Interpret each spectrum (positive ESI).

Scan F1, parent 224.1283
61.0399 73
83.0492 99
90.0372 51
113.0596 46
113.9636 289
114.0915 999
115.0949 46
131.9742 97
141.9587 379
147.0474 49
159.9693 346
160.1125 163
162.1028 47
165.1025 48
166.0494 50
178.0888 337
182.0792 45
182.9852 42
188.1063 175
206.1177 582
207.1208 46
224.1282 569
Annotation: Ion formula C12H18NO3+; adduct and structure open. Retention time: 0.5 min.
Annotated peaks: 83.0492 C5H7O+ | 113.0596 C6H9O2+ | 114.0915 C6H12NO+ | 160.1125 C11H14N+ loss of CH2O2 + H2O | 166.0494 C8H8NO3+ loss of C4H10 | 188.1063 C12H14NO+ loss of 2 H2O | 206.1177 C12H16NO2+ loss of H2O | 224.1282 precursor

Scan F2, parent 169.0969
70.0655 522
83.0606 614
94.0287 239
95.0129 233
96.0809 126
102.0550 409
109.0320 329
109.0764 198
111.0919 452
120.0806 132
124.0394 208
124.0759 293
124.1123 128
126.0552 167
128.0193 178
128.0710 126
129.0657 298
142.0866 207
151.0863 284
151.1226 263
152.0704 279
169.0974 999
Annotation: C8H13N2O2+; most likely C8H12N2O2 as [M+H]+. No structure assigned. Retention time: 0.5 min.
Possible structures for C8H12N2O2 [M+H]+ (probability): N-(3-aminopropyl)furan-2-carboxamide, NCCCNC(=O)c1ccco1 (0.42) | Cyclo(-Ala-Pro), CC1N=C(O)C2CCCN2C1=O (0.03) | none of these (0.55)
Annotated peaks: 70.0655 C4H8N+ loss of C4H5NO2 | 83.0606 C4H7N2+ loss of C4H6O2 | 94.0287 C5H4NO+ loss of C3H9NO | 95.0129 C5H3O2+ loss of C3H10N2 | 96.0809 C6H10N+ loss of C2H3NO2 | 102.0550 C4H8NO2+ loss of C4H5N | 109.0764 C6H9N2+ loss of C2H4O2 | 111.0919 C6H11N2+ loss of C2H2O2 | 124.0394 C6H6NO2+ loss of C2H7N | 124.0759 C7H10NO+ loss of CH3NO | 126.0552 C6H8NO2+ loss of C2H5N | 128.0710 C6H10NO2+ loss of C2H3N | 129.0657 C5H9N2O2+ loss of C3H4 | 142.0866 C7H12NO2+ loss of HCN | 151.0863 C8H11N2O+ loss of H2O | 152.0704 C8H10NO2+ loss of NH3 | 169.0974 precursor

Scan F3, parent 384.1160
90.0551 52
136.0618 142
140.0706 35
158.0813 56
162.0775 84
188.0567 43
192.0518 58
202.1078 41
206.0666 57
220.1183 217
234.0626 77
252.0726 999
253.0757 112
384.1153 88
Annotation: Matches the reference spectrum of S-N6-succinyladenosine. Formula C14H17N5O8, ion [M+H]+, structure O=C(O)CC(Nc1ncnc2c1ncn2C1OC(CO)C(O)C1O)C(=O)O. Compound class: Nucleosides, nucleotides, and analogues > Purine nucleosides. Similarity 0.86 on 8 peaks. Retention time: 0.5 min.
Annotated peaks: 136.0618 C5H6N5+ protonated adenine | 162.0775 C7H8N5+ | 188.0567 C8H6N5O+ | 192.0518 C7H6N5O2+ | 234.0626 C9H8N5O3+ | 252.0726 C9H10N5O4+ (piece *n1cnc2c(NC(CC(=O)O)C(=O)O)ncnc21) | 384.1153 precursor

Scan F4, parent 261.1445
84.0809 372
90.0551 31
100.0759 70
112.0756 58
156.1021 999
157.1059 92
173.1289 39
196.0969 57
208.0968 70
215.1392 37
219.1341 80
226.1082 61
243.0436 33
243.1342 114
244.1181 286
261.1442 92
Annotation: C11H21N2O5+; most likely C11H20N2O5 as [M+H]+. No structure assigned. Class: Carboxylic acids and derivatives. Retention time: 0.6 min.
Annotated peaks: 84.0809 C5H10N+ | 100.0759 C5H10NO+ | 112.0756 C6H10NO+ | 156.1021 C8H14NO2+ | 196.0969 C10H14NO3+ loss of CH7NO2 | 208.0968 C11H14NO3+ loss of 2 H2O + NH3 | 219.1341 C9H19N2O4+ loss of C2H2O | 226.1082 C11H16NO4+ loss of H2O + NH3 | 243.1342 C11H19N2O4+ loss of H2O | 244.1181 C11H18NO5+ loss of NH3 | 261.1442 precursor

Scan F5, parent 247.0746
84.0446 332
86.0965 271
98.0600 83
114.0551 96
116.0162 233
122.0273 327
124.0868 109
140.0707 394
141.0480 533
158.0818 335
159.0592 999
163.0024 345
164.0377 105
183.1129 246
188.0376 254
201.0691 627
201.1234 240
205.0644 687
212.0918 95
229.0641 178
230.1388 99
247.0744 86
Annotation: C9H15N2O4S+; most likely C9H14N2O4S as [M+H]+. No structure assigned. Class: Carboxylic acids and derivatives. Retention time: 0.6 min.
Annotated peaks: 84.0446 C4H6NO+ | 86.0965 C5H12N+ | 98.0600 C5H8NO+ | 114.0551 C5H8NO2+ | 116.0162 C4H6NOS+ | 122.0273 C3H8NO2S+ | 140.0707 C7H10NO2+ | 141.0480 C6H9N2S+ | 158.0818 C7H12NO3+ loss of C2H3NOS | 159.0592 C6H11N2OS+ loss of C3H4O3 | 164.0377 C5H10NO3S+ loss of C4H5NO | 183.1129 C9H15N2O2+ loss of O2S | 188.0376 C7H10NO3S+ loss of C2H5NO | 201.0691 C8H13N2O2S+ loss of CH2O2 | 205.0644 C7H13N2O3S+ loss of C2H2O | 229.0641 C9H13N2O3S+ loss of H2O | 247.0744 precursor

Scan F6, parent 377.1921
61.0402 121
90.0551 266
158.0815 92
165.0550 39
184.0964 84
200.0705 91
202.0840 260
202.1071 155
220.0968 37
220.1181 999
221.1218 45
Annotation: C16H29N2O8+; most likely C16H28N2O8 as [M+H]+. No structure assigned. Class: Carboxylic acids and derivatives. Retention time: 0.6 min.
Annotated peaks: 90.0551 C3H8NO2+ | 158.0815 C7H12NO3+ | 184.0964 C9H14NO3+ | 200.0705 C12H10NO2+ | 202.1071 C9H16NO4+ | 220.1181 C9H18NO5+

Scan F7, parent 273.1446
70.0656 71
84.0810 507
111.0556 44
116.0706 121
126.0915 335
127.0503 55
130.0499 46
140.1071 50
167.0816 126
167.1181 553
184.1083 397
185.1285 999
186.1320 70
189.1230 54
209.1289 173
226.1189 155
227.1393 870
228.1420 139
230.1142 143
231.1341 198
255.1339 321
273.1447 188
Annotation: C12H21N2O5+; most likely C12H20N2O5 as [M+H]+. No structure assigned. Class: Carboxylic acids and derivatives. Retention time: 0.6 min.
Possible structures for C12H20N2O5 [M+H]+ (probability): 2-acetamido-6-(4-hydroxy-2-oxopyrrolidin-1-yl)hexanoic acid, CC(=O)NC(CCCCN1CC(O)CC1=O)C(=O)O (0.50) | none of these (0.50)
Annotated peaks: 70.0656 C4H8N+ | 84.0810 C5H10N+ | 111.0556 C5H7N2O+ | 116.0706 C5H10NO2+ | 126.0915 C7H12NO+ | 127.0503 C5H7N2O2+ | 130.0499 C5H8NO3+ | 140.1071 C8H14NO+ | 167.0816 C8H11N2O2+ | 167.1181 C9H15N2O+ | 185.1285 C9H17N2O2+ loss of C3H4O3 | 189.1230 C8H17N2O3+ loss of C4H4O2 | 209.1289 C11H17N2O2+ loss of CH2O2 + H2O | 227.1393 C11H19N2O3+ loss of CH2O2 | 231.1341 C10H19N2O4+ loss of C2H2O | 255.1339 C12H19N2O4+ loss of H2O | 273.1447 precursor

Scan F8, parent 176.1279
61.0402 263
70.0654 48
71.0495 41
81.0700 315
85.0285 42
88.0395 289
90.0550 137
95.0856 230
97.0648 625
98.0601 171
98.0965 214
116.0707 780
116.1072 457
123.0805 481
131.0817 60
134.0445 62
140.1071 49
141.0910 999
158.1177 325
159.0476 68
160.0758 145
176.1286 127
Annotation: Ion formula C8H18NO3+; adduct and structure open. Retention time: 0.7 min.
Annotated peaks: 70.0654 C4H8N+ | 71.0495 C4H7O+ | 81.0700 C6H9+ loss of C2H9NO3 | 85.0285 C4H5O2+ loss of C4H13NO | 88.0395 C3H6NO2+ loss of C5H12O | 90.0550 C3H8NO2+ loss of C5H10O | 95.0856 C7H11+ loss of CH7NO3 | 97.0648 C6H9O+ loss of C2H9NO2 | 98.0601 C5H8NO+ loss of C3H10O2 | 98.0965 C6H12N+ loss of C2H6O3 | 116.0707 C5H10NO2+ loss of C3H8O | 116.1072 C6H14NO+ loss of C2H4O2 | 123.0805 C8H11O+ loss of 2 H2O + NH3 | 140.1071 C8H14NO+ loss of 2 H2O | 141.0910 C8H13O2+ loss of H2O + NH3 | 158.1177 C8H16NO2+ loss of H2O | 176.1286 precursor

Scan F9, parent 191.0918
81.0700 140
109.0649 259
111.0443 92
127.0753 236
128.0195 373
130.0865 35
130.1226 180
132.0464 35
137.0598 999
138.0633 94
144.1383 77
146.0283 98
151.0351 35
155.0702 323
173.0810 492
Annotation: C8H15O5+; most likely C8H14O5 as [M+H]+. No structure assigned. Retention time: 0.7 min.
Annotated peaks: 81.0700 C6H9+ | 109.0649 C7H9O+ loss of CH6O4 | 111.0443 C6H7O2+ loss of C2H8O3 | 127.0753 C7H11O2+ loss of CH2O2 + H2O | 137.0598 C8H9O2+ loss of 3 H2O | 155.0702 C8H11O3+ loss of 2 H2O | 173.0810 C8H13O4+ loss of H2O

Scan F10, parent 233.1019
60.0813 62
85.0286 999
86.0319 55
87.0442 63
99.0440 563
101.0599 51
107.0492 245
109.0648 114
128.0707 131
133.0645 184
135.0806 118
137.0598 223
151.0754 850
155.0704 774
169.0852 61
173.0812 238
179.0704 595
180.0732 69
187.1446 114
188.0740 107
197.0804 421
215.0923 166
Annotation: Ion formula C10H17O6+; adduct and structure open. Retention time: 0.7 min.
Annotated peaks: 85.0286 C4H5O2+ | 87.0442 C4H7O2+ | 99.0440 C5H7O2+ | 101.0599 C5H9O2+ | 107.0492 C7H7O+ | 109.0648 C7H9O+ | 133.0645 C9H9O+ | 135.0806 C9H11O+ loss of CH6O5 | 137.0598 C8H9O2+ loss of C2H8O4 | 151.0754 C9H11O2+ loss of CH6O4 | 155.0704 C8H11O3+ loss of C2H6O3 | 169.0852 C9H13O3+ loss of CH2O2 + H2O | 173.0812 C8H13O4+ loss of C2H4O2 | 179.0704 C10H11O3+ loss of 3 H2O | 197.0804 C10H13O4+ loss of 2 H2O | 215.0923 C10H15O5+ loss of H2O

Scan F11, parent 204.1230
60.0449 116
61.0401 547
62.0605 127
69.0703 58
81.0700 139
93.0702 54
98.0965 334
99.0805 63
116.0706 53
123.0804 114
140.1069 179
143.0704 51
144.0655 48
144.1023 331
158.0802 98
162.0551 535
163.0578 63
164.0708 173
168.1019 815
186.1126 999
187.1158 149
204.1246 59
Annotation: Ion formula C9H18NO4+; adduct and structure open. Retention time: 0.7 min.
Annotated peaks: 60.0449 C2H6NO+ | 62.0605 C2H8NO+ | 69.0703 C5H9+ | 81.0700 C6H9+ | 93.0702 C7H9+ | 98.0965 C6H12N+ | 99.0805 C6H11O+ | 116.0706 C5H10NO2+ loss of C4H8O2 | 123.0804 C8H11O+ loss of CH7NO3 | 140.1069 C8H14NO+ loss of CH2O2 + H2O | 143.0704 C7H11O3+ loss of C2H7NO | 144.0655 C6H10NO3+ loss of C3H8O | 144.1023 C7H14NO2+ loss of C2H4O2 | 168.1019 C9H14NO2+ loss of 2 H2O | 186.1126 C9H16NO3+ loss of H2O | 204.1246 precursor

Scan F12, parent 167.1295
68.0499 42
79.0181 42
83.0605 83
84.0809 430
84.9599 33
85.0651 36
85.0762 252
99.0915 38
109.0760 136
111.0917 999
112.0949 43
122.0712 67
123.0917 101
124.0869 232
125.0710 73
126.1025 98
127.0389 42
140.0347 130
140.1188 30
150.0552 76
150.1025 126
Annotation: C8H15N4+; most likely C8H14N4 as [M+H]+. No structure assigned. Retention time: 0.7 min.
Annotated peaks: 68.0499 C4H6N+ loss of C4H9N3 | 83.0605 C4H7N2+ loss of C4H8N2 | 84.0809 C5H10N+ loss of C3H5N3 | 85.0762 C4H9N2+ loss of C4H6N2 | 109.0760 C6H9N2+ loss of C2H6N2 | 111.0917 C6H11N2+ loss of C2H4N2 | 122.0712 C6H8N3+ loss of C2H7N | 123.0917 C7H11N2+ loss of CH4N2 | 124.0869 C6H10N3+ loss of C2H5N | 126.1025 C6H12N3+ loss of C2H3N | 150.1025 C8H12N3+ loss of NH3

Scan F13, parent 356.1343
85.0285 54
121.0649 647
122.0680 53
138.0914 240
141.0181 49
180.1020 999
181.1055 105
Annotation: C16H22NO8+; most likely C16H21NO8 as [M+H]+. No structure assigned. Class: Organooxygen compounds. Retention time: 0.8 min.
Possible structures for C16H21NO8 [M+H]+ (probability): CC(=O)NCCc1ccc(OC2OC(C(=O)O)C(O)C(O)C2O)cc1 (in silico) (0.21) | none of these (0.79)
Annotated peaks: 85.0285 C4H5O2+ | 121.0649 C8H9O+ | 138.0914 C8H12NO+ | 141.0181 C6H5O4+ | 180.1020 C10H14NO2+

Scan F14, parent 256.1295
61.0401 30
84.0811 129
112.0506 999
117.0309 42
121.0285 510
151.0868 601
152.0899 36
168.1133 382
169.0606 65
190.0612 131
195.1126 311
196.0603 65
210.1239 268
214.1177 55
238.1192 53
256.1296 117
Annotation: C11H18N3O4+; most likely C11H17N3O4 as [M+H]+. No structure assigned. Class: Carboxylic acids and derivatives. Retention time: 0.8 min.
Possible structures for C11H17N3O4 [M+H]+ (probability): CC(=O)NC(CCCCNC(=O)CC#N)C(=O)O (in silico) (0.13) | none of these (0.87)
Annotated peaks: 84.0811 C5H10N+ | 112.0506 C4H6N3O+ | 121.0285 C7H5O2+ | 151.0868 C8H11N2O+ | 168.1133 C8H14N3O+ loss of C3H4O3 | 169.0606 C7H9N2O3+ loss of C4H9NO | 190.0612 C9H8N3O2+ loss of C2H10O2 | 195.1126 C10H15N2O2+ loss of CH3NO2 | 196.0603 C9H10NO4+ loss of C2H8N2 | 210.1239 C10H16N3O2+ loss of CH2O2 | 214.1177 C9H16N3O3+ loss of C2H2O | 238.1192 C11H16N3O3+ loss of H2O | 256.1296 precursor

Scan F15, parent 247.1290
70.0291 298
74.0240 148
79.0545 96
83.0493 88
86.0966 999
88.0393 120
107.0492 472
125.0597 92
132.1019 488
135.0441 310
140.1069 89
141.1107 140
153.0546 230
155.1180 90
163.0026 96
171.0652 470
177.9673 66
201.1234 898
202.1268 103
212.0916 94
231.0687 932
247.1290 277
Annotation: C10H19N2O5+; most likely C10H18N2O5 as [M+H]+. No structure assigned. Retention time: 0.8 min.
Annotated peaks: 70.0291 C3H4NO+ | 74.0240 C2H4NO2+ | 79.0545 C6H7+ | 83.0493 C5H7O+ | 86.0966 C5H12N+ | 88.0393 C3H6NO2+ | 107.0492 C7H7O+ | 125.0597 C7H9O2+ | 132.1019 C6H14NO2+ | 135.0441 C8H7O2+ | 140.1069 C8H14NO+ | 153.0546 C8H9O3+ loss of C2H10N2O2 | 155.1180 C8H15N2O+ loss of C2H4O4 | 171.0652 C8H11O4+ loss of C2H8N2O | 201.1234 C9H17N2O3+ loss of CH2O2 | 212.0916 C10H14NO4+ loss of H2O + NH3 | 247.1290 precursor

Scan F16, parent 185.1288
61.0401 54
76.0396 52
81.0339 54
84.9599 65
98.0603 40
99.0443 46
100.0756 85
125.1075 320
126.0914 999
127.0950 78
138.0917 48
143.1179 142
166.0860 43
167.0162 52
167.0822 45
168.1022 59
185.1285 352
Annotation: Ion formula C9H17N2O2+; adduct and structure open. Retention time: 0.8 min.
Annotated peaks: 76.0396 C2H6NO2+ | 81.0339 C5H5O+ | 99.0443 C5H7O2+ loss of C4H10N2 | 100.0756 C5H10NO+ loss of C4H7NO | 125.1075 C7H13N2+ loss of C2H4O2 | 126.0914 C7H12NO+ loss of C2H5NO | 138.0917 C8H12NO+ loss of CH5NO | 143.1179 C7H15N2O+ loss of C2H2O | 168.1022 C9H14NO2+ loss of NH3 | 185.1285 precursor

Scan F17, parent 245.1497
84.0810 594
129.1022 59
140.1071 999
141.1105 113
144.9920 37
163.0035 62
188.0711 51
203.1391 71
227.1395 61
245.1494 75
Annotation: C11H21N2O4+; most likely C11H20N2O4 as [M+H]+. No structure assigned. Class: Carboxylic acids and derivatives. Retention time: 0.8 min.
Possible structures for C11H20N2O4 [M+H]+ (probability): 2-acetamido-6-(propanoylamino)hexanoic acid, CCC(=O)NCCCCC(NC(C)=O)C(=O)O (in silico) (0.22) | none of these (0.78)
Annotated peaks: 84.0810 C5H10N+ | 129.1022 C6H13N2O+ | 140.1071 C8H14NO+ | 203.1391 C9H19N2O3+ loss of C2H2O | 227.1395 C11H19N2O3+ loss of H2O | 245.1494 precursor

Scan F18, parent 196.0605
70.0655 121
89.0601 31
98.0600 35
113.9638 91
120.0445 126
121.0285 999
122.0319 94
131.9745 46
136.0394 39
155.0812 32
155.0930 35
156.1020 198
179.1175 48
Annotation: C9H10NO4+; most likely C9H9NO4 as [M+H]+. No structure assigned. Retention time: 0.8 min.
Annotated peaks: 120.0445 C7H6NO+ loss of C2H4O3 | 121.0285 C7H5O2+ loss of C2H5NO2

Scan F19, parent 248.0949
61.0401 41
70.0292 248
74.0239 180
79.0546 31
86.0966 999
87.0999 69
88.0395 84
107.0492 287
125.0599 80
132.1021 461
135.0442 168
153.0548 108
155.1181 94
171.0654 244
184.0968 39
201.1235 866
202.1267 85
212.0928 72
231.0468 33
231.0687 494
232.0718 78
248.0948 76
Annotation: Ion formula C10H18NO4S+; adduct and structure open. Retention time: 0.8 min.
Annotated peaks: 107.0492 C7H7O+ | 125.0599 C7H9O2+ | 135.0442 C8H7O2+ | 153.0548 C8H9O3+ loss of C2H9NOS | 171.0654 C8H11O4+ loss of C2H7NS | 212.0928 C10H14NO4+ loss of H4S | 231.0687 C10H15O4S+ loss of NH3 | 248.0948 precursor

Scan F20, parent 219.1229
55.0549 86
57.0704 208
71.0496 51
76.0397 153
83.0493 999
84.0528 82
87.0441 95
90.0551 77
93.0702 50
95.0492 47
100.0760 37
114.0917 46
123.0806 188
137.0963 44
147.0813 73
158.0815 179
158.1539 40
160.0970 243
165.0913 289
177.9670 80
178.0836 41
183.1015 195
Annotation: C10H19O5+; most likely C10H18O5 as [M+H]+. No structure assigned. Retention time: 0.8 min.
Annotated peaks: 55.0549 C4H7+ | 57.0704 C4H9+ | 71.0496 C4H7O+ | 83.0493 C5H7O+ | 87.0441 C4H7O2+ | 93.0702 C7H9+ | 95.0492 C6H7O+ | 123.0806 C8H11O+ loss of C2H8O4 | 137.0963 C9H13O+ loss of CH6O4 | 147.0813 C10H11O+ loss of H8O4 | 165.0913 C10H13O2+ loss of 3 H2O | 183.1015 C10H15O3+ loss of 2 H2O

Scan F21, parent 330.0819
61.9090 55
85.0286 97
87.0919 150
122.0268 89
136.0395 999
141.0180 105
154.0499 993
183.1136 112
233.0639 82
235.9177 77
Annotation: C13H16NO9+; most likely C13H15NO9 as [M+H]+. No structure assigned. Class: Organooxygen compounds. Retention time: 0.9 min.
Annotated peaks: 85.0286 C4H5O2+ | 136.0395 C7H6NO2+ | 141.0180 C6H5O4+ | 154.0499 C7H8NO3+

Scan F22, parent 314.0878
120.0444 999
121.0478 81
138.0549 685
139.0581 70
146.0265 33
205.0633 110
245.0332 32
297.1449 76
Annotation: C13H16NO8+; most likely C13H15NO8 as [M+H]+. No structure assigned. Retention time: 0.9 min.
Possible structures for C13H15NO8 [M+H]+ (probability): Nc1ccccc1C(=O)OC1OC(C(=O)O)C(O)C(O)C1O (0.35) | none of these (0.65)
Annotated peaks: 120.0444 C7H6NO+ | 138.0549 C7H8NO2+

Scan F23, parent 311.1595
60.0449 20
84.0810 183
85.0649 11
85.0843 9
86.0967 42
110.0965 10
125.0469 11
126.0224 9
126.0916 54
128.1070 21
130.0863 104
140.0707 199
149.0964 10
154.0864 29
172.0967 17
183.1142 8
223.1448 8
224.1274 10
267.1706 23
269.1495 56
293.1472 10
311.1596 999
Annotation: C15H23N2O5+; most likely C15H22N2O5 as [M+H]+. No structure assigned. Class: Carboxylic acids and derivatives. Retention time: 1.0 min.
Possible structures for C15H22N2O5 [M+H]+ (probability): COc1cn(CCCCC(NC(C)=O)C(=O)O)c(C)cc1=O (in silico) (0.07) | CCc1c(O)c(=O)ccn1CCCCC(NC(C)=O)C(=O)O (in silico) (0.03) | none of these (0.90)
Annotated peaks: 60.0449 C2H6NO+ | 84.0810 C5H10N+ | 85.0649 C5H9O+ | 86.0967 C5H12N+ | 110.0965 C7H12N+ | 126.0916 C7H12NO+ | 128.1070 C7H14NO+ | 130.0863 C6H12NO2+ | 140.0707 C7H10NO2+ | 149.0964 C10H13O+ | 154.0864 C8H12NO2+ | 172.0967 C8H14NO3+ | 224.1274 C12H18NO3+ loss of C3H5NO2 | 267.1706 C14H23N2O3+ loss of CO2 | 269.1495 C13H21N2O4+ loss of C2H2O | 311.1596 precursor

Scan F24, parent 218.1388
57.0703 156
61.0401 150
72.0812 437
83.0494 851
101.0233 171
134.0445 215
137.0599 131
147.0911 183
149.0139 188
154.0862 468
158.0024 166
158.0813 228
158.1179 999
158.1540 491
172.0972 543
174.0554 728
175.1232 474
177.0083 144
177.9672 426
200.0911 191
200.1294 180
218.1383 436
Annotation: Ion formula C10H20NO4+; adduct and structure open. Retention time: 1.0 min.
Annotated peaks: 57.0703 C4H9+ | 72.0812 C4H10N+ | 83.0494 C5H7O+ | 101.0233 C4H5O3+ | 134.0445 C4H8NO4+ loss of C6H12 | 137.0599 C8H9O2+ loss of C2H11NO2 | 154.0862 C8H12NO2+ loss of C2H8O2 | 158.0813 C7H12NO3+ loss of C3H8O | 158.1179 C8H16NO2+ loss of C2H4O2 | 172.0972 C8H14NO3+ loss of C2H6O | 218.1383 precursor

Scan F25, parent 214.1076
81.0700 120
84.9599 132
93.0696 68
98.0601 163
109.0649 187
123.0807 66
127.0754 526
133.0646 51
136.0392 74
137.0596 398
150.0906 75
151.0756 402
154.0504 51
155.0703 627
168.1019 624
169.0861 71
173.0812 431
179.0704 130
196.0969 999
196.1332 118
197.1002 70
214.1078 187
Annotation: Ion formula C10H16NO4+; adduct and structure open. Retention time: 1.0 min.
Annotated peaks: 81.0700 C6H9+ | 93.0696 C7H9+ | 98.0601 C5H8NO+ | 109.0649 C7H9O+ | 123.0807 C8H11O+ loss of C2H5NO3 | 127.0754 C7H11O2+ loss of C3H5NO2 | 133.0646 C9H9O+ loss of CH7NO3 | 136.0392 C7H6NO2+ loss of C3H10O2 | 137.0596 C8H9O2+ loss of C2H7NO2 | 150.0906 C9H12NO+ loss of CH2O2 + H2O | 151.0756 C9H11O2+ loss of CH5NO2 | 154.0504 C7H8NO3+ loss of C3H8O | 155.0703 C8H11O3+ loss of C2H5NO | 168.1019 C9H14NO2+ loss of CH2O2 | 169.0861 C9H13O3+ loss of CH3NO | 173.0812 C8H13O4+ loss of C2H3N | 179.0704 C10H11O3+ loss of H2O + NH3 | 196.0969 C10H14NO3+ loss of H2O | 214.1078 precursor

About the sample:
Species: Rattus norvegicus
Instrument: Q Exactive
Preparation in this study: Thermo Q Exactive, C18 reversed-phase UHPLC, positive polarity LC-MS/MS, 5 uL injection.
Method: C18 RP-UHPLC, Q Exactive, positive mode
Material: urine
